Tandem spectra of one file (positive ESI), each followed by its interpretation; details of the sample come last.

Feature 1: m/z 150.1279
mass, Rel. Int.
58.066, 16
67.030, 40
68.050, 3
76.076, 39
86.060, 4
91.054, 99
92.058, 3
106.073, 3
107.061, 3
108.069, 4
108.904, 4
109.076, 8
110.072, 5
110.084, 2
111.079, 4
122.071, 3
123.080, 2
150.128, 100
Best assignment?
Composition C10H16N+; not identified further. Class: Benzene and substituted derivatives. It comes off at 424 s.
Annotated peaks: 58.066 C3H8N+; 91.054 C7H7+; 150.128 precursor

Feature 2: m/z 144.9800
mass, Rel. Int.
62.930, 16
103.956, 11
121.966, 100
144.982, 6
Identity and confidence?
No annotation. It comes off at 431 s.

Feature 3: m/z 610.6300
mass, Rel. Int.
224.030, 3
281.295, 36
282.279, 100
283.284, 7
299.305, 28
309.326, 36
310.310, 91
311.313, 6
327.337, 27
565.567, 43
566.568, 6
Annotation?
Unknown. It comes off at 435 s.

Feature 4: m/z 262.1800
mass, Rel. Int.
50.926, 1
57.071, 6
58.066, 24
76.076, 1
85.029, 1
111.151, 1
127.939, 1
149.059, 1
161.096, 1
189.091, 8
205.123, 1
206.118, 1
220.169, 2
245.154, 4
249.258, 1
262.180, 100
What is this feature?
Composition C16H24NO2+; not identified further. It comes off at 442 s.
Annotated peaks: 57.071 C4H9+; 58.066 C3H8N+; 76.076 C3H10NO+; 85.029 C4H5O2+; 161.096 C11H13O+; 189.091 C12H13O2+; 205.123 C13H17O2+; 206.118 C12H16NO2+; 220.169 C14H22NO+; 245.154 C16H21O2+; 262.180 precursor

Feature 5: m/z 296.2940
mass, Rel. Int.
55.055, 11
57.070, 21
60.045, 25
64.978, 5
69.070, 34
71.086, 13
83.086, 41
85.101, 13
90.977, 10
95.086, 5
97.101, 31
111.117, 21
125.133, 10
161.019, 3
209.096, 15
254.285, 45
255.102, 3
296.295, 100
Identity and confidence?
Composition C19H38NO+; not identified further. It comes off at 444 s.
Annotated peaks: 55.055 C4H7+; 57.070 C4H9+; 60.045 C2H6NO+; 69.070 C5H9+; 71.086 C5H11+; 83.086 C6H11+; 85.101 C6H13+; 95.086 C7H11+; 97.101 C7H13+; 111.117 C8H15+; 125.133 C9H17+; 254.285 C17H36N+; 296.295 precursor

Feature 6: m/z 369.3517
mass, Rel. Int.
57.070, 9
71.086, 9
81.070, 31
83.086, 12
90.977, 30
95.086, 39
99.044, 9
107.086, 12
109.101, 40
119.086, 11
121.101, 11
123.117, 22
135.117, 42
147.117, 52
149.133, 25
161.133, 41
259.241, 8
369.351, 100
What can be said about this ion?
Composition C27H45+; not identified further. Class: Steroids and steroid derivatives. It comes off at 445 s.
Annotated peaks: 57.070 C4H9+; 71.086 C5H11+; 81.070 C6H9+; 83.086 C6H11+; 95.086 C7H11+; 107.086 C8H11+; 109.101 C8H13+; 119.086 C9H11+; 121.101 C9H13+; 123.117 C9H15+; 135.117 C10H15+; 147.117 C11H15+; 149.133 C11H17+; 161.133 C12H17+; 259.241 C19H31+; 369.351 precursor

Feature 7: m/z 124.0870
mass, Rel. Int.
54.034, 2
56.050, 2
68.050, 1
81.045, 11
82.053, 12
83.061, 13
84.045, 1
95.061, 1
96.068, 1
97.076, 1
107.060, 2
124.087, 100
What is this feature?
Composition C6H10N3+; not identified further. It comes off at 451 s.
Annotated peaks: 54.034 C3H4N+; 56.050 C3H6N+; 68.050 C4H6N+; 81.045 C4H5N2+; 83.061 C4H7N2+; 95.061 C5H7N2+; 97.076 C5H9N2+; 107.060 C6H7N2+; 124.087 precursor

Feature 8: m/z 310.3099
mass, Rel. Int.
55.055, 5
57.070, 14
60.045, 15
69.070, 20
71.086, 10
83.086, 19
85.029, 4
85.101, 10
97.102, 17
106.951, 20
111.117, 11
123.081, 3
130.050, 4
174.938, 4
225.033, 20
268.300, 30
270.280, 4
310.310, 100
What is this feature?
Composition C20H40NO+; not identified further. It comes off at 458 s.
Candidates for C20H39NO [M+H]+, with the chance of each: N-[(Z)-octadec-9-enyl]acetamide, CCCCCCCCC=CCCCCCCCCNC(C)=O (0.30); not listed (0.70)
Annotated peaks: 55.055 C4H7+; 57.070 C4H9+; 60.045 C2H6NO+; 69.070 C5H9+; 71.086 C5H11+; 83.086 C6H11+; 85.101 C6H13+; 97.102 C7H13+; 111.117 C8H15+; 123.081 C8H11O+; 268.300 C18H38N+; 270.280 C17H36NO+; 310.310 precursor

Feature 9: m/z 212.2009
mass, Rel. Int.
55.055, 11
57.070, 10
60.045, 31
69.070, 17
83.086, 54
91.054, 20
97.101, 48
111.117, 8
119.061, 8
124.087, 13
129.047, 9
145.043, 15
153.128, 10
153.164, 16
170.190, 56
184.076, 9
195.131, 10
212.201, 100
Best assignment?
Composition C13H26NO+; not identified further. It comes off at 461 s.
Annotated peaks: 55.055 C4H7+; 57.070 C4H9+; 60.045 C2H6NO+; 69.070 C5H9+; 83.086 C6H11+; 91.054 C7H7+; 97.101 C7H13+; 111.117 C8H15+; 153.128 C10H17O+; 153.164 C11H21+; 170.190 C11H24N+; 212.201 precursor

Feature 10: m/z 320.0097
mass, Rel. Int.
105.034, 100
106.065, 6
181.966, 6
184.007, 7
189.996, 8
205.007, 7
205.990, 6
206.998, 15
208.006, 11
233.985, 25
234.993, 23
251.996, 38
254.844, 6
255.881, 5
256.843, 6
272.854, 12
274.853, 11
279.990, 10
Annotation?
Not annotated. It comes off at 472 s.

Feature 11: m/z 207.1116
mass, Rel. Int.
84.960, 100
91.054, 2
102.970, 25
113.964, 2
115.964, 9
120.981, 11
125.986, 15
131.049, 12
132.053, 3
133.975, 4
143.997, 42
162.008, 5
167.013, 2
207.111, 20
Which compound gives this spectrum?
Unknown. It comes off at 472 s.

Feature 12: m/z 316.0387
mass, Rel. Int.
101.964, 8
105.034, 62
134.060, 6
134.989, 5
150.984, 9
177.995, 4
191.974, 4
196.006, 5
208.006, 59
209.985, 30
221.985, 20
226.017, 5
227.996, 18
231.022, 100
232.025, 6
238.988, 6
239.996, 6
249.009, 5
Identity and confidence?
No annotation. It comes off at 476 s.

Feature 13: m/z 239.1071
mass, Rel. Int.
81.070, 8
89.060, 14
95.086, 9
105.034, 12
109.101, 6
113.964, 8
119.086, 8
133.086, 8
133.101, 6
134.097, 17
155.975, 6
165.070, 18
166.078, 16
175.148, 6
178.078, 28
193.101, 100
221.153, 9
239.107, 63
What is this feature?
Composition C16H15O2+; not identified further. It comes off at 482 s.
Annotated peaks: 81.070 C6H9+; 105.034 C7H5O+; 119.086 C9H11+; 165.070 C13H9+; 166.078 C13H10+•; 178.078 C14H10+•; 193.101 C15H13+; 239.107 precursor

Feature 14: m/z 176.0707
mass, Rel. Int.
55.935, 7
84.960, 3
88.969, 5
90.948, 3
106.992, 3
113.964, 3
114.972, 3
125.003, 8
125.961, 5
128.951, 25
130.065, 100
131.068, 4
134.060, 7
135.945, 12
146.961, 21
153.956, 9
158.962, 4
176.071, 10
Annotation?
Indole-3-acetic acid, O=C(O)Cc1c[nH]c2ccccc12; C10H9NO2, [M+H]+. No standard was run. Class: Indoles and derivatives. It comes off at 485 s.
Candidates for C10H9NO2 [M+H]+, with the chance of each: Indole-3-acetic acid, O=C(O)Cc1c[nH]c2ccccc12 (0.90); not listed (0.10)
Annotated peaks: 130.065 C9H8N+ indolylmethyl (quinolinium); 134.060 C8H8NO+; 176.071 precursor

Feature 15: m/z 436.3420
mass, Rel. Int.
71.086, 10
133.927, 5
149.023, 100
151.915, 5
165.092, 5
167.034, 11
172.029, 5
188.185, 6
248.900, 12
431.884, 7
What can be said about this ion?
C26H46NO4+; most likely C26H42O4 as [M+NH4]+. No structure assigned. Class: Benzene and substituted derivatives. It comes off at 490 s.
Candidates for C26H42O4 [M+NH4]+, with the chance of each: Dinonyl phthalate, CCCCCCCCCOC(=O)c1ccccc1C(=O)OCCCCCCCCC (0.11); Octyl decyl phthalate, CCCCCCCCCCOC(=O)c1ccccc1C(=O)OCCCCCCCC (0.05); 1-O-heptyl 2-O-undecyl benzene-1,2-dicarboxylate, CCCCCCCCCCCOC(=O)c1ccccc1C(=O)OCCCCCCC (0.04); bis(2-ethylheptyl) benzene-1,2-dicarboxylate, CCCCCC(CC)COC(=O)c1ccccc1C(=O)OCC(CC)CCCCC (0.03); not listed (0.77)
Annotated peaks: 71.086 C5H11+; 149.023 C8H5O3+; 165.092 C10H13O2+; 167.034 C8H7O4+

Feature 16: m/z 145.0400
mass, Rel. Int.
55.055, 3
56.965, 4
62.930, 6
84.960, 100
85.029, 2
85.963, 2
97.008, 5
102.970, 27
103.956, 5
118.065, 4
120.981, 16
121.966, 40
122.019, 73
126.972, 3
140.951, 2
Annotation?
Unassigned. It comes off at 496 s.

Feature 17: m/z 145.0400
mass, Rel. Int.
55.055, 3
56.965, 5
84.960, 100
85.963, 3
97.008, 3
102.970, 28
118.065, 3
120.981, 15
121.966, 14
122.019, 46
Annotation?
Not annotated. It comes off at 508 s.

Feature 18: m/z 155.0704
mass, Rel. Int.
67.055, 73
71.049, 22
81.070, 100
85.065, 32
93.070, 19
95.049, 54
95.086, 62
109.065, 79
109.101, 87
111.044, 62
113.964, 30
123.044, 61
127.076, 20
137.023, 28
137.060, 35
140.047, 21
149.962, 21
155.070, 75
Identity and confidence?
Composition C8H11O3+; not identified further. It comes off at 512 s.
Annotated peaks: 67.055 C5H7+; 71.049 C4H7O+; 81.070 C6H9+; 85.065 C5H9O+; 93.070 C7H9+; 95.049 C6H7O+; 109.065 C7H9O+; 111.044 C6H7O2+; 123.044 C7H7O2+; 127.076 C7H11O2+; 137.060 C8H9O2+; 140.047 C7H8O3+•; 155.070 precursor

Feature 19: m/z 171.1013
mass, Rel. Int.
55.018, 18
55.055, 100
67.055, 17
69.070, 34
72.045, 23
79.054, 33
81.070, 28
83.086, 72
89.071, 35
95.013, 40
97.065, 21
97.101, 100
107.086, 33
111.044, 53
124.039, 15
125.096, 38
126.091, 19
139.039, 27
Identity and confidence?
Composition C9H15O3+; not identified further. It comes off at 512 s.
Annotated peaks: 55.018 C3H3O+; 55.055 C4H7+; 67.055 C5H7+; 69.070 C5H9+; 79.054 C6H7+; 81.070 C6H9+; 83.086 C6H11+; 97.065 C6H9O+; 97.101 C7H13+; 107.086 C8H11+; 111.044 C6H7O2+; 125.096 C8H13O+

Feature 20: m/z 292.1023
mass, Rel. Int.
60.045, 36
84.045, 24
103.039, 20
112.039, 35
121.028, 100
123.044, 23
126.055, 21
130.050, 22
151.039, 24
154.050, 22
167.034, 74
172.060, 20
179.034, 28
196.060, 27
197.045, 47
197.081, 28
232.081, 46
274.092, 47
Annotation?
Composition C11H18NO8+; not identified further. Class: Organooxygen compounds. It comes off at 514 s.
Annotated peaks: 60.045 C2H6NO+; 84.045 C4H6NO+; 103.039 C4H7O3+; 112.039 C5H6NO2+; 121.028 C7H5O2+; 123.044 C7H7O2+; 126.055 C6H8NO2+; 130.050 C5H8NO3+; 151.039 C8H7O3+; 154.050 C7H8NO3+; 167.034 C8H7O4+; 172.060 C7H10NO4+; 179.034 C9H7O4+; 196.060 C9H10NO4+; 197.045 C9H9O5+; 197.081 C10H13O4+; 232.081 C9H14NO6+; 274.092 C11H16NO7+

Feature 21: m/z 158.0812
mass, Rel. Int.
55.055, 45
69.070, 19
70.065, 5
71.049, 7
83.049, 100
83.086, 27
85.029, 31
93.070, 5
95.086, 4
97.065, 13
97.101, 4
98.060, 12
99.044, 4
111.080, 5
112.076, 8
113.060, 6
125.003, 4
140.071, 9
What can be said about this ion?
C7H12NO3+; most likely C7H11NO3 as [M+H]+. No structure assigned. It comes off at 515 s.
Annotated peaks: 55.055 C4H7+; 69.070 C5H9+; 70.065 C4H8N+; 71.049 C4H7O+; 83.049 C5H7O+; 83.086 C6H11+; 85.029 C4H5O2+; 97.065 C6H9O+; 98.060 C5H8NO+; 99.044 C5H7O2+; 112.076 C6H10NO+; 113.060 C6H9O2+; 140.071 C7H10NO2+

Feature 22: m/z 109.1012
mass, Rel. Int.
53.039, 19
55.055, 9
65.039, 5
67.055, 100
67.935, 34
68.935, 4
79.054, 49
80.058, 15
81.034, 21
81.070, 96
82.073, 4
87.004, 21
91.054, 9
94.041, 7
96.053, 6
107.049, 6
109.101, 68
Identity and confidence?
Composition C8H13+; not identified further. It comes off at 516 s.
Annotated peaks: 53.039 C4H5+; 55.055 C4H7+; 65.039 C5H5+; 67.055 C5H7+; 79.054 C6H7+; 81.070 C6H9+; 109.101 precursor

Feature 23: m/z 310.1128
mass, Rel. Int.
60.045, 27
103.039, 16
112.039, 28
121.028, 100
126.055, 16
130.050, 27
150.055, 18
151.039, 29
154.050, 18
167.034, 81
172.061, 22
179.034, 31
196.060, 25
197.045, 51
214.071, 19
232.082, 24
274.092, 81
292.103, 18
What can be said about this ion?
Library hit: N-acetylneuraminate; C11H19NO9; [M+H]+; CC(O)=NC1C(O)CC(O)(C(=O)O)OC1C(O)C(O)CO. The spectrum does not separate it from Aceneuramic acid (CC(=O)NC(C(O)CC(=O)C(=O)O)C(O)C(O)C(O)CO). It comes off at 516 s.
Annotated peaks: 60.045 C2H6NO+; 103.039 C4H7O3+; 112.039 C5H6NO2+; 121.028 C7H5O2+; 126.055 C6H8NO2+; 130.050 C5H8NO3+; 150.055 C8H8NO2+; 151.039 C8H7O3+; 154.050 C7H8NO3+; 167.034 C8H7O4+; 172.061 C7H10NO4+; 179.034 C9H7O4+; 196.060 C9H10NO4+; 197.045 C9H9O5+; 214.071 C9H12NO5+; 232.082 C9H14NO6+; 274.092 C11H16NO7+; 292.103 C11H18NO8+

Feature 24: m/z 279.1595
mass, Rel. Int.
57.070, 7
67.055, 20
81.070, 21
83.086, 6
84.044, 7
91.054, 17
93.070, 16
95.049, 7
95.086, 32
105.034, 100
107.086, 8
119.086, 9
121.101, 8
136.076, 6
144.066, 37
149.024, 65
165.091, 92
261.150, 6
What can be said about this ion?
C16H23O4+; most likely C16H22O4 as [M+H]+. No structure assigned. It comes off at 521 s.
Candidates for C16H22O4 [M+H]+, with the chance of each: alpha-Cehc, Cc1c(C)c2c(c(C)c1O)CCC(C)(CCC(=O)O)O2 (0.12); alpha-tocopheronolactone, Cc1c(C)c(O)c(CCC2(C)CCC(=O)O2)c(C)c1O (0.12); not listed (0.76)
Annotated peaks: 57.070 C4H9+; 67.055 C5H7+; 81.070 C6H9+; 83.086 C6H11+; 91.054 C7H7+; 93.070 C7H9+; 95.049 C6H7O+; 95.086 C7H11+; 105.034 C7H5O+; 107.086 C8H11+; 119.086 C9H11+; 121.101 C9H13+; 149.024 C8H5O3+; 165.091 C10H13O2+; 261.150 C16H21O3+

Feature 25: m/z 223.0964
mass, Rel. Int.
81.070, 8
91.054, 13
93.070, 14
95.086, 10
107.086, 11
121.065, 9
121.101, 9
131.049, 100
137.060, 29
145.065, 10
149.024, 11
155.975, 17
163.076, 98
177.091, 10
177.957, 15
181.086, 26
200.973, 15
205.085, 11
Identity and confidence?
Composition C12H15O4+; not identified further. May be an in-source fragment. It comes off at 528 s.
Annotated peaks: 81.070 C6H9+; 91.054 C7H7+; 93.070 C7H9+; 95.086 C7H11+; 107.086 C8H11+; 121.065 C8H9O+; 121.101 C9H13+; 131.049 C9H7O+; 137.060 C8H9O2+; 145.065 C10H9O+; 149.024 C8H5O3+; 163.076 C10H11O2+; 177.091 C11H13O2+; 181.086 C10H13O3+; 205.085 C12H13O3+

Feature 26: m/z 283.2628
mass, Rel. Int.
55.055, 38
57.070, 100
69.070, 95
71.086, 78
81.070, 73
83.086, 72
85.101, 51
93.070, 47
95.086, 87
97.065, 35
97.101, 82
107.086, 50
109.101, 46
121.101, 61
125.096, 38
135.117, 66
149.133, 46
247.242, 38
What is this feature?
C18H35O2+; most likely C18H34O2 as [M+H]+. No structure assigned. It comes off at 529 s.
Annotated peaks: 55.055 C4H7+; 57.070 C4H9+; 69.070 C5H9+; 71.086 C5H11+; 81.070 C6H9+; 83.086 C6H11+; 85.101 C6H13+; 93.070 C7H9+; 95.086 C7H11+; 97.065 C6H9O+; 97.101 C7H13+; 107.086 C8H11+; 109.101 C8H13+; 121.101 C9H13+; 125.096 C8H13O+; 135.117 C10H15+; 149.133 C11H17+; 247.242 C18H31+

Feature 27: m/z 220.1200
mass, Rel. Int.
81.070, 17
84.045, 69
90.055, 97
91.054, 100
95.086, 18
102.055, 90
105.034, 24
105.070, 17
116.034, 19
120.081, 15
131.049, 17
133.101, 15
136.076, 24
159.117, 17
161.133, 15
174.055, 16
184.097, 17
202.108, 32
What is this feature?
Composition C9H18NO5+; not identified further. It comes off at 529 s.
Annotated peaks: 81.070 C6H9+; 84.045 C4H6NO+; 90.055 C3H8NO2+; 91.054 C7H7+; 95.086 C7H11+; 102.055 C4H8NO2+; 105.034 C7H5O+; 105.070 C8H9+; 116.034 C4H6NO3+; 120.081 C8H10N+; 131.049 C9H7O+; 136.076 C8H10NO+; 184.097 C9H14NO3+; 202.108 C9H16NO4+

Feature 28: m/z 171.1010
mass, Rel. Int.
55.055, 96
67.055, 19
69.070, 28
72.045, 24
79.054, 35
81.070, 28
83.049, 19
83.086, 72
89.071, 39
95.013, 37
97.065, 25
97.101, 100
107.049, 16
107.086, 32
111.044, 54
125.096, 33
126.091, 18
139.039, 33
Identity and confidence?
Composition C9H15O3+; not identified further. It comes off at 533 s.
Annotated peaks: 55.055 C4H7+; 67.055 C5H7+; 69.070 C5H9+; 79.054 C6H7+; 81.070 C6H9+; 83.049 C5H7O+; 83.086 C6H11+; 97.065 C6H9O+; 97.101 C7H13+; 107.049 C7H7O+; 107.086 C8H11+; 111.044 C6H7O2+; 125.096 C8H13O+

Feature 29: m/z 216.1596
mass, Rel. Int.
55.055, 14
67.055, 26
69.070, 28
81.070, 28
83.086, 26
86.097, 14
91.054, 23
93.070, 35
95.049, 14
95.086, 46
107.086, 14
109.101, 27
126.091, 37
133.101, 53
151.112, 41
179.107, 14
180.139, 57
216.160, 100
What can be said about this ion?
Composition C11H22NO3+; not identified further. It comes off at 534 s.
Annotated peaks: 55.055 C4H7+; 67.055 C5H7+; 69.070 C5H9+; 81.070 C6H9+; 83.086 C6H11+; 91.054 C7H7+; 93.070 C7H9+; 95.049 C6H7O+; 95.086 C7H11+; 107.086 C8H11+; 109.101 C8H13+; 133.101 C10H13+; 151.112 C10H15O+; 180.139 C11H18NO+; 216.160 precursor

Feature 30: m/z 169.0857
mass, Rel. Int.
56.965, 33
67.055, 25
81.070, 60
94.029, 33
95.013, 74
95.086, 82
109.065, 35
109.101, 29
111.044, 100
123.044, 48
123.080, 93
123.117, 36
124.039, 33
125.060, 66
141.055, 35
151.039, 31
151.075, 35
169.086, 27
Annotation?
Formula only (level 4): C9H12O3, [M+H]+. It comes off at 534 s.
Annotated peaks: 67.055 C5H7+; 81.070 C6H9+; 95.013 C5H3O2+; 95.086 C7H11+; 109.065 C7H9O+; 111.044 C6H7O2+; 123.044 C7H7O2+; 123.080 C8H11O+; 125.060 C7H9O2+; 141.055 C7H9O3+; 151.075 C9H11O2+; 169.086 precursor

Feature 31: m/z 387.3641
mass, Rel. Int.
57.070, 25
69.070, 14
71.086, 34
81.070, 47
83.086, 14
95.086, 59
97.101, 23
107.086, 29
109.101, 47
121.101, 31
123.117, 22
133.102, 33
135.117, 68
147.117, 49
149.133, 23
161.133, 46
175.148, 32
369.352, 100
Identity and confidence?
C27H47O+; most likely C27H46O as [M+H]+. No structure assigned. It comes off at 535 s.
Candidates for C27H46O [M+H]+, with the chance of each: Cholestan-3-One, CC(C)CCCC(C)C1CCC2C3CCC4CC(=O)CCC4(C)C3CCC12C (0.15); CC(C)CCCC(C)C1CCC2C3CCC4CC(O)CCC45CC35CCC12C (0.05); not listed (0.80)
Annotated peaks: 57.070 C4H9+; 69.070 C5H9+; 71.086 C5H11+; 81.070 C6H9+; 83.086 C6H11+; 95.086 C7H11+; 97.101 C7H13+; 107.086 C8H11+; 109.101 C8H13+; 121.101 C9H13+; 123.117 C9H15+; 133.102 C10H13+; 135.117 C10H15+; 147.117 C11H15+; 149.133 C11H17+; 161.133 C12H17+; 175.148 C13H19+; 369.352 C27H45+

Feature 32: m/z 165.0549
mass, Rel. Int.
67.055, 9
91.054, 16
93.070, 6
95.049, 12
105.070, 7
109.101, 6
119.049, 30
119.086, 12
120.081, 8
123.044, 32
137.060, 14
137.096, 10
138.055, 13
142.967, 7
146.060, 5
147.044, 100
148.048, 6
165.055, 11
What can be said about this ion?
Level 3: related to the [M+H-H2O]+ ion of 3,4-dihydroxyphenylglycol, OCC(O)c1ccc(O)c(O)c1, with +C (+12.0000 Da). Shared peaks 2, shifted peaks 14. That gives C9H9O3+. The link is tentative. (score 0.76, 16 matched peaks). It comes off at 536 s.
Annotated peaks: 91.054 C7H7+; 93.070 C7H9+; 95.049 C6H7O+; 119.049 C8H7O+; 123.044 C7H7O2+; 137.060 C8H9O2+; 147.044 C9H7O2+; 165.055 precursor

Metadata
Species: Homo sapiens
Acquired on: Q Exactive
Preparation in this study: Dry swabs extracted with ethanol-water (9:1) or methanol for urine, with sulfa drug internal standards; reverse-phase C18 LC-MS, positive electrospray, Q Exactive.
Extract: methanol
Clinical group: healthy
Method: C18 positive ESI, Q Exactive
Material: urine
Dataset: Amerindians UrbanizationGradient
